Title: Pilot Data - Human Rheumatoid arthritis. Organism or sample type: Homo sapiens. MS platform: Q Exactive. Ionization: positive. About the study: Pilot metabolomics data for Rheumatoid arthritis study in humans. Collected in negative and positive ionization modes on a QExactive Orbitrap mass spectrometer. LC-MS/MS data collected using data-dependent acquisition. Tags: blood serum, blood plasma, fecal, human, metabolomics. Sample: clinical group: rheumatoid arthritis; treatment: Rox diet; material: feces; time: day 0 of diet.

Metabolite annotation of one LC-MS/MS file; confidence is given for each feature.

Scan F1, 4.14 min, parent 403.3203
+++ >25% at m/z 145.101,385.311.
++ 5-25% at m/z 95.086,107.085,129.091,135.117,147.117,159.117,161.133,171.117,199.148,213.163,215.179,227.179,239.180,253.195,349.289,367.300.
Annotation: Composition C26H43O3+; not identified further. Likely class: Steroids and steroid derivatives.
Peak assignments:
  m/z 385.311 C26H41O2+
  m/z 367.300 C26H39O+
  m/z 349.289 C26H37+
  m/z 227.179 C17H23+
  m/z 215.179 C16H23+
  m/z 213.163 C16H21+
  m/z 199.148 C15H19+
  m/z 171.117 C13H15+
  m/z 161.133 C12H17+
  m/z 159.117 C12H15+
  m/z 147.117 C11H15+
  m/z 145.101 C11H13+
  m/z 135.117 C10H15+
  m/z 129.091 C7H13O2+
  m/z 107.085 C8H11+
  m/z 95.086 C7H11+

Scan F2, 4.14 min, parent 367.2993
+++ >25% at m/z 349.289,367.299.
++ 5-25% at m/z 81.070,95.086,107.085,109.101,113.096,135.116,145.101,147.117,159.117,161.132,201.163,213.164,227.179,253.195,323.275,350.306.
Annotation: Composition C26H39O+; not identified further. Likely class: Steroids and steroid derivatives.
Peak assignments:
  m/z 367.299 C26H39O+ (precursor)
  m/z 349.289 C26H37+
  m/z 253.195 C19H25+
  m/z 227.179 C17H23+
  m/z 213.164 C16H21+
  m/z 201.163 C15H21+
  m/z 161.132 C12H17+
  m/z 159.117 C12H15+
  m/z 147.117 C11H15+
  m/z 145.101 C11H13+
  m/z 135.116 C10H15+
  m/z 113.096 C7H13O+
  m/z 109.101 C8H13+
  m/z 107.085 C8H11+
  m/z 95.086 C7H11+
  m/z 81.070 C6H9+

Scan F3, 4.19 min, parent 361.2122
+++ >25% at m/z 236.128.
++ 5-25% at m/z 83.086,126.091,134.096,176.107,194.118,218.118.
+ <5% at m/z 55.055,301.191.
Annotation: Level 4: C20H28N2O4 | [M+H]+.
Peak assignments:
  m/z 236.128 C13H18NO3+
  m/z 218.118 C13H16NO2+
  m/z 194.118 C11H16NO2+
  m/z 176.107 C11H14NO+
  m/z 134.096 C9H12N+
  m/z 126.091 C7H12NO+
  m/z 83.086 C6H11+

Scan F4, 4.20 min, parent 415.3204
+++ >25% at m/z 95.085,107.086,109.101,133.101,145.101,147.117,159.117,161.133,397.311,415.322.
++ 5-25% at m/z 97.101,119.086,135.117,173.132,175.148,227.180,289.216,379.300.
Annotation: Composition C27H43O3+; not identified further. Likely class: Steroids and steroid derivatives.
Peak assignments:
  m/z 415.322 C27H43O3+ (precursor)
  m/z 397.311 C27H41O2+
  m/z 379.300 C27H39O+
  m/z 289.216 C19H29O2+
  m/z 227.180 C17H23+
  m/z 175.148 C13H19+
  m/z 173.132 C13H17+
  m/z 161.133 C12H17+
  m/z 159.117 C12H15+
  m/z 147.117 C11H15+
  m/z 145.101 C11H13+
  m/z 135.117 C10H15+
  m/z 133.101 C10H13+
  m/z 119.086 C9H11+
  m/z 109.101 C8H13+
  m/z 107.086 C8H11+
  m/z 97.101 C7H13+
  m/z 95.085 C7H11+

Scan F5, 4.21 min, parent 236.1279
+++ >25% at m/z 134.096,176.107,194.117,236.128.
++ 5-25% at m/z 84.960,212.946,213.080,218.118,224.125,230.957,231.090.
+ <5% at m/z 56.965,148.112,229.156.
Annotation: C13H18NO3+; most likely C13H17NO3 as [M+H]+. No structure assigned.
Peak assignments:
  m/z 236.128 C13H18NO3+ (precursor)
  m/z 218.118 C13H16NO2+
  m/z 194.117 C11H16NO2+
  m/z 176.107 C11H14NO+
  m/z 148.112 C10H14N+
  m/z 134.096 C9H12N+

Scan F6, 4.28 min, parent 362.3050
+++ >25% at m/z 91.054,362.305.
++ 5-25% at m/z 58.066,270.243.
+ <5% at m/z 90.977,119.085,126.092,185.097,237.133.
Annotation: Composition C23H40NO2+; not identified further.
Peak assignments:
  m/z 362.305 C23H40NO2+ (precursor)
  m/z 270.243 C16H32NO2+
  m/z 126.092 C7H12NO+
  m/z 119.085 C9H11+
  m/z 91.054 C7H7+
  m/z 58.066 C3H8N+

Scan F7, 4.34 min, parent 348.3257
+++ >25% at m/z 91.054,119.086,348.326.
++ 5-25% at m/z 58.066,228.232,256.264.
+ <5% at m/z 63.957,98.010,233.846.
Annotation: Composition C23H42NO+; not identified further. Likely class: Benzene and substituted derivatives.
Peak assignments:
  m/z 348.326 C23H42NO+ (precursor)
  m/z 256.264 C16H34NO+
  m/z 228.232 C14H30NO+
  m/z 119.086 C9H11+
  m/z 91.054 C7H7+
  m/z 58.066 C3H8N+

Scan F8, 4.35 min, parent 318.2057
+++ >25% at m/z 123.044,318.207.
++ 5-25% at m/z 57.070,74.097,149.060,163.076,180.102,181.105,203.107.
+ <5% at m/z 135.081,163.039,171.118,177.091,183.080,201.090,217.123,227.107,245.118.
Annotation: Composition C19H28NO3+; not identified further. Likely class: Phenols.
Peak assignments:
  m/z 318.207 C19H28NO3+ (precursor)
  m/z 245.118 C15H17O3+
  m/z 217.123 C14H17O2+
  m/z 203.107 C13H15O2+
  m/z 201.090 C13H13O2+
  m/z 180.102 C10H14NO2+
  m/z 177.091 C11H13O2+
  m/z 171.118 C13H15+
  m/z 163.076 C10H11O2+
  m/z 163.039 C9H7O3+
  m/z 149.060 C9H9O2+
  m/z 135.081 C9H11O+
  m/z 123.044 C7H7O2+
  m/z 74.097 C4H12N+
  m/z 57.070 C4H9+

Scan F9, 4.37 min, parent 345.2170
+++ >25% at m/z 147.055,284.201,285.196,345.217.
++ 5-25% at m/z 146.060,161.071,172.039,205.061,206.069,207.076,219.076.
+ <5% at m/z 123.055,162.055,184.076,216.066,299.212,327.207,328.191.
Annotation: C20H29N2O3+; most likely C20H28N2O3 as [M+H]+. No structure assigned.
Peak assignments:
  m/z 345.217 C20H29N2O3+ (precursor)
  m/z 285.196 C18H25N2O+
  m/z 284.201 C19H26NO+
  m/z 219.076 C11H11N2O3+
  m/z 216.066 C12H10NO3+
  m/z 207.076 C10H11N2O3+
  m/z 206.069 C10H10N2O3+•
  m/z 205.061 C10H9N2O3+
  m/z 172.039 C10H6NO2+
  m/z 162.055 C9H8NO2+
  m/z 161.071 C9H9N2O+
  m/z 147.055 C8H7N2O+
  m/z 146.060 C9H8NO+

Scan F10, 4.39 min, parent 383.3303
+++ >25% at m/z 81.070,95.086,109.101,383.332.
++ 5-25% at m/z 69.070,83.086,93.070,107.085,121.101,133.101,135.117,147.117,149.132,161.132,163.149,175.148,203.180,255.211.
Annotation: Composition C27H43O+; not identified further.
Peak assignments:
  m/z 383.332 C27H43O+ (precursor)
  m/z 255.211 C19H27+
  m/z 203.180 C15H23+
  m/z 175.148 C13H19+
  m/z 163.149 C12H19+
  m/z 161.132 C12H17+
  m/z 149.132 C11H17+
  m/z 147.117 C11H15+
  m/z 135.117 C10H15+
  m/z 133.101 C10H13+
  m/z 121.101 C9H13+
  m/z 109.101 C8H13+
  m/z 107.085 C8H11+
  m/z 95.086 C7H11+
  m/z 93.070 C7H9+
  m/z 83.086 C6H11+
  m/z 81.070 C6H9+
  m/z 69.070 C5H9+

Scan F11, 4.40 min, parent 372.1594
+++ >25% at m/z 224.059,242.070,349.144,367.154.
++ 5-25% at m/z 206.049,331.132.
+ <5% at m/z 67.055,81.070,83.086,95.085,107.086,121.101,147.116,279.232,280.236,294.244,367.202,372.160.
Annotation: No annotation.

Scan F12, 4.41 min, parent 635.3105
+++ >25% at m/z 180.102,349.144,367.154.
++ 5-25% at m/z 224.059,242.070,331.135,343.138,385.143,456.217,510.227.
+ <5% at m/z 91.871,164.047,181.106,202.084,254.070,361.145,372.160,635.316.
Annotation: No confident match or formula.

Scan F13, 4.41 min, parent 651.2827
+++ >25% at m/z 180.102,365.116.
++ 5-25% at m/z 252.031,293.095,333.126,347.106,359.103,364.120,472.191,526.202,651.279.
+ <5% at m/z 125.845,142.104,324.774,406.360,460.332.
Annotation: No confident match or formula.

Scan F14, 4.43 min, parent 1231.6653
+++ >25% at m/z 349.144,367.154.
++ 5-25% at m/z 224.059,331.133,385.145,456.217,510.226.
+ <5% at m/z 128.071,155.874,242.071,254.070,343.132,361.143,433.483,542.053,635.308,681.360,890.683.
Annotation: No confident match or formula.

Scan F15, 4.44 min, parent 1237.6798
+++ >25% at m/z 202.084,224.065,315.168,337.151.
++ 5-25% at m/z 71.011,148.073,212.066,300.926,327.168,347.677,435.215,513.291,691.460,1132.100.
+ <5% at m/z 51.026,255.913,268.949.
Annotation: Not annotated.

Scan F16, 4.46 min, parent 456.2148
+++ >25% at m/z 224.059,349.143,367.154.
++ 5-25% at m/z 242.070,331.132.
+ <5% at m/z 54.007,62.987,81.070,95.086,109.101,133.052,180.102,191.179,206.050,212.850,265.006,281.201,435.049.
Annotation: Not annotated.

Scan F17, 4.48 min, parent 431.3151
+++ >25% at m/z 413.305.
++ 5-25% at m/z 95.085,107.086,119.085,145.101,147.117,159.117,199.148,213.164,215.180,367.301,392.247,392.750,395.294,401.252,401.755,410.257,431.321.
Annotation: Composition C27H43O4+; not identified further. Likely class: Steroids and steroid derivatives.
Peak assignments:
  m/z 431.321 C27H43O4+ (precursor)
  m/z 413.305 C27H41O3+
  m/z 395.294 C27H39O2+
  m/z 215.180 C16H23+
  m/z 213.164 C16H21+
  m/z 199.148 C15H19+
  m/z 159.117 C12H15+
  m/z 147.117 C11H15+
  m/z 145.101 C11H13+
  m/z 119.085 C9H11+
  m/z 107.086 C8H11+
  m/z 95.085 C7H11+

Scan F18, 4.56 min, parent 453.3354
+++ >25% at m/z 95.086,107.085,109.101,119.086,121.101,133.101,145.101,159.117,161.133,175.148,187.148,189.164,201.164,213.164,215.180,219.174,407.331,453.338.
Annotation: Composition C30H45O3+; not identified further.
Peak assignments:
  m/z 453.338 C30H45O3+ (precursor)
  m/z 407.331 C29H43O+
  m/z 219.174 C15H23O+
  m/z 215.180 C16H23+
  m/z 213.164 C16H21+
  m/z 201.164 C15H21+
  m/z 189.164 C14H21+
  m/z 187.148 C14H19+
  m/z 175.148 C13H19+
  m/z 161.133 C12H17+
  m/z 159.117 C12H15+
  m/z 145.101 C11H13+
  m/z 133.101 C10H13+
  m/z 121.101 C9H13+
  m/z 119.086 C9H11+
  m/z 109.101 C8H13+
  m/z 107.085 C8H11+
  m/z 95.086 C7H11+

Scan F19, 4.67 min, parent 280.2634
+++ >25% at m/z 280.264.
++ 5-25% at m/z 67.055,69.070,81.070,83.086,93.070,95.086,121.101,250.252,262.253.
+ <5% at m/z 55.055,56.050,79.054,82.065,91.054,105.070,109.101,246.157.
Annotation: Composition C18H34NO+; not identified further.
Peak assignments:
  m/z 280.264 C18H34NO+ (precursor)
  m/z 262.253 C18H32N+
  m/z 121.101 C9H13+
  m/z 109.101 C8H13+
  m/z 105.070 C8H9+
  m/z 95.086 C7H11+
  m/z 93.070 C7H9+
  m/z 91.054 C7H7+
  m/z 83.086 C6H11+
  m/z 82.065 C5H8N+
  m/z 81.070 C6H9+
  m/z 79.054 C6H7+
  m/z 69.070 C5H9+
  m/z 67.055 C5H7+
  m/z 56.050 C3H6N+
  m/z 55.055 C4H7+

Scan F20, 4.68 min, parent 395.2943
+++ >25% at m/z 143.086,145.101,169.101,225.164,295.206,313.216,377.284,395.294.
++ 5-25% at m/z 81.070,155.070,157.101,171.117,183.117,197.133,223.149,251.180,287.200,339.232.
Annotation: Composition C27H39O2+; not identified further.
Peak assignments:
  m/z 395.294 C27H39O2+ (precursor)
  m/z 377.284 C27H37O+
  m/z 339.232 C23H31O2+
  m/z 313.216 C21H29O2+
  m/z 295.206 C21H27O+
  m/z 287.200 C19H27O2+
  m/z 251.180 C19H23+
  m/z 225.164 C17H21+
  m/z 223.149 C17H19+
  m/z 197.133 C15H17+
  m/z 183.117 C14H15+
  m/z 171.117 C13H15+
  m/z 169.101 C13H13+
  m/z 157.101 C12H13+
  m/z 145.101 C11H13+
  m/z 143.086 C11H11+
  m/z 81.070 C6H9+

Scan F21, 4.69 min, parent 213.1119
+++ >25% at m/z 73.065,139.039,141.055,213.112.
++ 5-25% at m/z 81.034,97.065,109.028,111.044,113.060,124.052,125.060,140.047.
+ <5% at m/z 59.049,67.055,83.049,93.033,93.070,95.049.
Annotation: Composition C11H17O4+; not identified further.
Peak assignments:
  m/z 213.112 C11H17O4+ (precursor)
  m/z 141.055 C7H9O3+
  m/z 139.039 C7H7O3+
  m/z 125.060 C7H9O2+
  m/z 124.052 C7H8O2+•
  m/z 113.060 C6H9O2+
  m/z 111.044 C6H7O2+
  m/z 109.028 C6H5O2+
  m/z 97.065 C6H9O+
  m/z 95.049 C6H7O+
  m/z 93.070 C7H9+
  m/z 81.034 C5H5O+
  m/z 73.065 C4H9O+
  m/z 59.049 C3H7O+

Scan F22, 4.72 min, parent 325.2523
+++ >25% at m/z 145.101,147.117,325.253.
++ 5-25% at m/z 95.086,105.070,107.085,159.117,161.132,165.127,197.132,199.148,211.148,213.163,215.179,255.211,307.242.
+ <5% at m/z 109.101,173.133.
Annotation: Composition C23H33O+; not identified further.
Peak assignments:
  m/z 325.253 C23H33O+ (precursor)
  m/z 307.242 C23H31+
  m/z 255.211 C19H27+
  m/z 215.179 C16H23+
  m/z 213.163 C16H21+
  m/z 211.148 C16H19+
  m/z 199.148 C15H19+
  m/z 197.132 C15H17+
  m/z 173.133 C13H17+
  m/z 165.127 C11H17O+
  m/z 161.132 C12H17+
  m/z 159.117 C12H15+
  m/z 147.117 C11H15+
  m/z 145.101 C11H13+
  m/z 109.101 C8H13+
  m/z 107.085 C8H11+
  m/z 105.070 C8H9+
  m/z 95.086 C7H11+

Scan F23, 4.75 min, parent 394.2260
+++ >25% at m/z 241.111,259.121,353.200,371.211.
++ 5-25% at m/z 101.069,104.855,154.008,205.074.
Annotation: Unassigned.

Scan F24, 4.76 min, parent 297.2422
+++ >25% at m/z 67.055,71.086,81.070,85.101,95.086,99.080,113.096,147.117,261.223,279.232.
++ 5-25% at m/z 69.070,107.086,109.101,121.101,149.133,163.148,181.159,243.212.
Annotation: Composition C18H33O3+; not identified further.
Peak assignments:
  m/z 279.232 C18H31O2+
  m/z 181.159 C12H21O+
  m/z 163.148 C12H19+
  m/z 149.133 C11H17+
  m/z 147.117 C11H15+
  m/z 121.101 C9H13+
  m/z 113.096 C7H13O+
  m/z 109.101 C8H13+
  m/z 107.086 C8H11+
  m/z 99.080 C6H11O+
  m/z 95.086 C7H11+
  m/z 85.101 C6H13+
  m/z 81.070 C6H9+
  m/z 71.086 C5H11+
  m/z 69.070 C5H9+
  m/z 67.055 C5H7+

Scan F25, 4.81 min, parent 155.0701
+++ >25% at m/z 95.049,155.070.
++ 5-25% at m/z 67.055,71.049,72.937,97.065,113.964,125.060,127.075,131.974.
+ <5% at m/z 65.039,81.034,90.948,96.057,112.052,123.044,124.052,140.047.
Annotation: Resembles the [M+H]+ spectrum of 3,4-Dimethoxy-5-hydroxybenzaldehyde (COc1cc(C=O)cc(O)c1OC, m/z 183.0652); the precursor differs by -CO. 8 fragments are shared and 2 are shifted. Formula C8H10O3, [M+H]+. The link is tentative.
Peak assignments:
  m/z 155.070 C8H11O3+ (precursor)
  m/z 127.075 C7H11O2+
  m/z 123.044 C7H7O2+
  m/z 95.049 C6H7O+
  m/z 67.055 C5H7+
  m/z 65.039 C5H5+

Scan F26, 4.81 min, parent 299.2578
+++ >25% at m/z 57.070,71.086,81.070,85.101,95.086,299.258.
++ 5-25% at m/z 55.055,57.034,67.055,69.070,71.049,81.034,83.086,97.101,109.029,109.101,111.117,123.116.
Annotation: Composition C18H35O3+; not identified further. Likely class: Glycerolipids.
Peak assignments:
  m/z 299.258 C18H35O3+ (precursor)
  m/z 123.116 C9H15+
  m/z 111.117 C8H15+
  m/z 109.101 C8H13+
  m/z 97.101 C7H13+
  m/z 95.086 C7H11+
  m/z 85.101 C6H13+
  m/z 83.086 C6H11+
  m/z 81.070 C6H9+
  m/z 81.034 C5H5O+
  m/z 71.086 C5H11+
  m/z 71.049 C4H7O+
  m/z 69.070 C5H9+
  m/z 67.055 C5H7+
  m/z 57.070 C4H9+
  m/z 57.034 C3H5O+
  m/z 55.055 C4H7+

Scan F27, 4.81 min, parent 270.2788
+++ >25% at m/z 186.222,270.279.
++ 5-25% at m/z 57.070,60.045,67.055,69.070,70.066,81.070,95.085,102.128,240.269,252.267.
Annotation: C17H36NO+; most likely C17H35NO as [M+H]+. No structure assigned.
Chance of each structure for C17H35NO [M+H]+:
  0.18 2-aminoheptadec-3-en-1-ol, CCCCCCCCCCCCCC=CC(N)CO
  0.82 not listed
Peak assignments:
  m/z 270.279 C17H36NO+ (precursor)
  m/z 240.269 C16H34N+
  m/z 186.222 C12H28N+
  m/z 102.128 C6H16N+
  m/z 95.085 C7H11+
  m/z 81.070 C6H9+
  m/z 70.066 C4H8N+
  m/z 69.070 C5H9+
  m/z 67.055 C5H7+
  m/z 60.045 C2H6NO+
  m/z 57.070 C4H9+

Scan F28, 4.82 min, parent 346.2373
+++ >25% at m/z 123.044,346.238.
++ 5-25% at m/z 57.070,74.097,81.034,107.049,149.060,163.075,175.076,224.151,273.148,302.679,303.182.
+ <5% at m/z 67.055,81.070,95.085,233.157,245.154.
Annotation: C21H32NO3+; most likely C21H31NO3 as [M+H]+. No structure assigned.
Chance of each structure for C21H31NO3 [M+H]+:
  0.23 CC(C)CNC(=O)C=CC=CCCCCCCc1ccc(O)c(O)c1 (in silico)
  0.77 not listed
Peak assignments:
  m/z 346.238 C21H32NO3+ (precursor)
  m/z 303.182 C18H25NO3+•
  m/z 273.148 C17H21O3+
  m/z 245.154 C16H21O2+
  m/z 175.076 C11H11O2+
  m/z 163.075 C10H11O2+
  m/z 149.060 C9H9O2+
  m/z 123.044 C7H7O2+
  m/z 107.049 C7H7O+
  m/z 95.085 C7H11+
  m/z 81.070 C6H9+
  m/z 81.034 C5H5O+
  m/z 74.097 C4H12N+
  m/z 67.055 C5H7+
  m/z 57.070 C4H9+

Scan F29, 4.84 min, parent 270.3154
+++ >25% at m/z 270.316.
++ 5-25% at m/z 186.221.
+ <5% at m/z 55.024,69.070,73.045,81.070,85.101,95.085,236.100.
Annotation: Composition C18H40N+; not identified further. Likely class: Organonitrogen compounds.
Peak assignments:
  m/z 270.316 C18H40N+ (precursor)
  m/z 186.221 C12H28N+
  m/z 85.101 C6H13+
  m/z 69.070 C5H9+
